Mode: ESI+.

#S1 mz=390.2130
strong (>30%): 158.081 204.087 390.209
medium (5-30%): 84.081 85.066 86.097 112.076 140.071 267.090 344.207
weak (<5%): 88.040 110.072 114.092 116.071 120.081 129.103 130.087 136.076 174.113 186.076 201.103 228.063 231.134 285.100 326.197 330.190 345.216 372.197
Composition C18H32NO8+; not identified further. Likely class: Carboxylic acids and derivatives. Estimated probability 0.99. Retention 3.6 min.
Assigned peaks: 390.209: C18H32NO8+ precursor | 344.207: C17H30NO6+ (CH2O2 lost) | 204.087: C8H14NO5+ | 186.076: C8H12NO4+ | 158.081: C7H12NO3+ | 140.071: C7H10NO2+ | 116.071: C5H10NO2+ | 112.076: C6H10NO+ | 88.040: C3H6NO2+ | 86.097: C5H12N+ | 85.066: C5H9O+ | 84.081: C5H10N+

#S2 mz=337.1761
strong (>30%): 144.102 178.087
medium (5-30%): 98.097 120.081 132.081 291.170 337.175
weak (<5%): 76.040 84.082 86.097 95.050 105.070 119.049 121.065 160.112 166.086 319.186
Ion C17H25N2O5+, likely [M+H]+ of C17H24N2O5; structure open. Likely class: Carboxylic acids and derivatives. Estimated probability 0.99. Retention 3.6 min.
Chance of each structure for C17H24N2O5 [M+H]+: CC(C)CC(NC(=O)C(Cc1ccccc1)NCC(=O)O)C(=O)O, p=0.23 | CCC(C)C(NC(=O)C(Cc1ccccc1)NCC(=O)O)C(=O)O (in silico), p=0.09 | not listed, p=0.68
Assigned peaks: 337.175: C17H25N2O5+ precursor | 291.170: C16H23N2O3+ (CH2O2 lost) | 178.087: C10H12NO2+ | 144.102: C7H14NO2+ | 132.081: C9H10N+ | 120.081: C8H10N+ | 98.097: C6H12N+

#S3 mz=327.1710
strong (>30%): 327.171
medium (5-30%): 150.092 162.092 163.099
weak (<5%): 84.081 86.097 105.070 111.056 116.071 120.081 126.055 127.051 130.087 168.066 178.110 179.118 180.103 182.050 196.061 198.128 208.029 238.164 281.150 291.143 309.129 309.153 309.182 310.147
Formula C19H22N2O3 ([M+H]+), rings plus double bonds: 10. No structure assigned. Retention 3.7 min.
Assigned peaks: 327.171: C19H23N2O3+ precursor | 198.128: C14H16N+ | 180.103: C10H14NO2+ | 179.118: C10H15N2O+ | 178.110: C10H14N2O+• | 168.066: C8H10NO3+ | 163.099: C10H13NO+• | 162.092: C10H12NO+ | 150.092: C9H12NO+ | 130.087: C6H12NO2+ | 127.051: C5H7N2O2+ | 126.055: C6H8NO2+ | 120.081: C8H10N+ | 116.071: C5H10NO2+ | 111.056: C5H7N2O+ | 105.070: C8H9+ | 86.097: C5H12N+ | 84.081: C5H10N+

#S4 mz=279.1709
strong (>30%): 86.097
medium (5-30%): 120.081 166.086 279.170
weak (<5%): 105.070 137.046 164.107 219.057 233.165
Composition C15H23N2O3+; not identified further. Likely class: Carboxylic acids and derivatives. Estimated probability 1.00. Retention 3.8 min.
Assigned peaks: 279.170: C15H23N2O3+ precursor | 166.086: C9H12NO2+ | 120.081: C8H10N+ | 86.097: C5H12N+

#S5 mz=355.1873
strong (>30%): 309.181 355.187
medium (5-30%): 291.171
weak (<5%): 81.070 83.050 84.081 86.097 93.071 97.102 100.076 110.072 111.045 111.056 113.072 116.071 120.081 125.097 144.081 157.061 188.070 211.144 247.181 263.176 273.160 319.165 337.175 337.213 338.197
Ion C17H27N2O6+; neutral C17H26N2O6, RDBE 6; structure open. Retention 3.8 min.
Assigned peaks: 355.187: C17H27N2O6+ precursor | 337.175: C17H25N2O5+ (H2O lost) | 309.181: C16H25N2O4+ (CH2O2 lost) | 291.171: C16H23N2O3+ (CH2O2 + H2O lost) | 273.160: C16H21N2O2+ (CH6O4 lost) | 263.176: C15H23N2O2+ (C2H4O4 lost) | 157.061: C6H9N2O3+ | 116.071: C5H10NO2+ | 113.072: C5H9N2O+ | 111.056: C5H7N2O+ | 111.045: C6H7O2+ | 86.097: C5H12N+ | 84.081: C5H10N+

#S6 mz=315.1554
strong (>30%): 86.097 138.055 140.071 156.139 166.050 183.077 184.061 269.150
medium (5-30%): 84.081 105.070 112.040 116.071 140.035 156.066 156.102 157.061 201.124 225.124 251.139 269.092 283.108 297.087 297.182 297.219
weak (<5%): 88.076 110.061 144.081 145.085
Composition C14H23N2O6+; not identified further. Likely class: Carboxylic acids and derivatives. Estimated probability 0.99. Retention 3.9 min.
Assigned peaks: 269.150: C13H21N2O4+ (CH2O2 lost) | 251.139: C13H19N2O3+ (CH2O2 + H2O lost) | 225.124: C11H17N2O3+ (C3H6O3 lost) | 201.124: C9H17N2O3+ | 184.061: C8H10NO4+ | 183.077: C8H11N2O3+ | 166.050: C8H8NO3+ | 157.061: C6H9N2O3+ | 156.139: C9H18NO+ | 156.102: C8H14NO2+ | 156.066: C7H10NO3+ | 144.081: C10H10N+ | 140.071: C7H10NO2+ | 140.035: C6H6NO3+ | 138.055: C7H8NO2+ | 116.071: C5H10NO2+ | 112.040: C5H6NO2+ | 110.061: C6H8NO+ | 105.070: C8H9+ | 88.076: C4H10NO+ | 86.097: C5H12N+ | 84.081: C5H10N+

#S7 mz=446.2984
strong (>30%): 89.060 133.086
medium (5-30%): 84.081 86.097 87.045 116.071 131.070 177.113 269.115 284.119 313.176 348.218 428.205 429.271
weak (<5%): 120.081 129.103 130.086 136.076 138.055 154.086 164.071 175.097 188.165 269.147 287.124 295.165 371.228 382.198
Ion C19H44NO10+, likely [M+NH4]+ of C19H40O10; structure open. Likely class: Organooxygen compounds. Estimated probability 0.94. Retention 3.9 min.
Chance of each structure for C19H40O10 [M+NH4]+: CC(O)COCCOCCOCCOCCOCCOCCOCCOCCO, p=0.27 | CC(CO)OCCOCCOCCOCCOCCOCCOCCOCCO (in silico), p=0.09 | nonaethylene glycol monomethyl ether, COCCOCCOCCOCCOCCOCCOCCOCCOCCO, p=0.07 | OCCCOCCOCCOCCOCCOCCOCCOCCOCCO (in silico), p=0.04 | not listed, p=0.53
Assigned peaks: 429.271: C19H41O10+ (NH3 lost) | 177.113: C8H17O4+ | 164.071: C9H10NO2+ | 154.086: C8H12NO2+ | 133.086: C6H13O3+ | 131.070: C6H11O3+ | 89.060: C4H9O2+ | 87.045: C4H7O2+

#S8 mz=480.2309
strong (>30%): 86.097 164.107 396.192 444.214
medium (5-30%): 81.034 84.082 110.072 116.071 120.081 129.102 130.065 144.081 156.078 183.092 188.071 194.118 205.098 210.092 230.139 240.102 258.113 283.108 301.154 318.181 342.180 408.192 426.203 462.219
Ion C23H34N3O8+, likely [M+H]+ of C23H33N3O8; structure open. Likely class: Carboxylic acids and derivatives. Estimated probability 0.91. Retention 3.9 min.
Chance of each structure for C23H33N3O8 [M+H]+: CC(C)CC(NCC(=O)C(O)C(O)C(O)CO)C(=O)NC(Cc1c[nH]c2ccccc12)C(=O)O (in silico), p=0.12 | not listed, p=0.88
Assigned peaks: 444.214: C23H30N3O6+ (2 H2O lost) | 426.203: C23H28N3O5+ (3 H2O lost) | 408.192: C23H26N3O4+ (H8O4 lost) | 396.192: C22H26N3O4+ (CH8O4 lost) | 318.181: C17H24N3O3+ | 258.113: C15H16NO3+ | 240.102: C15H14NO2+ | 230.139: C11H20NO4+ | 210.092: C14H12NO+ | 205.098: C11H13N2O2+ | 194.118: C11H16NO2+ | 188.071: C11H10NO2+ | 183.092: C12H11N2+ | 164.107: C10H14NO+ | 156.078: C6H10N3O2+ | 144.081: C10H10N+ | 130.065: C9H8N+ | 129.102: C6H13N2O+ | 120.081: C8H10N+ | 116.071: C5H10NO2+ | 110.072: C5H8N3+ | 86.097: C5H12N+ | 84.082: C5H10N+ | 81.034: C5H5O+

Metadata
Organism: Mus musculus
MS platform: Q Exactive
Study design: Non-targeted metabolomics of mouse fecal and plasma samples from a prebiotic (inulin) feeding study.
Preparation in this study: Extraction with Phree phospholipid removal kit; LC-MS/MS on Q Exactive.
Extract: Phree phospholipid removal kit
Treatment: inulin prebiotic
Material: feces
Title: Plasma and Fecal Samples
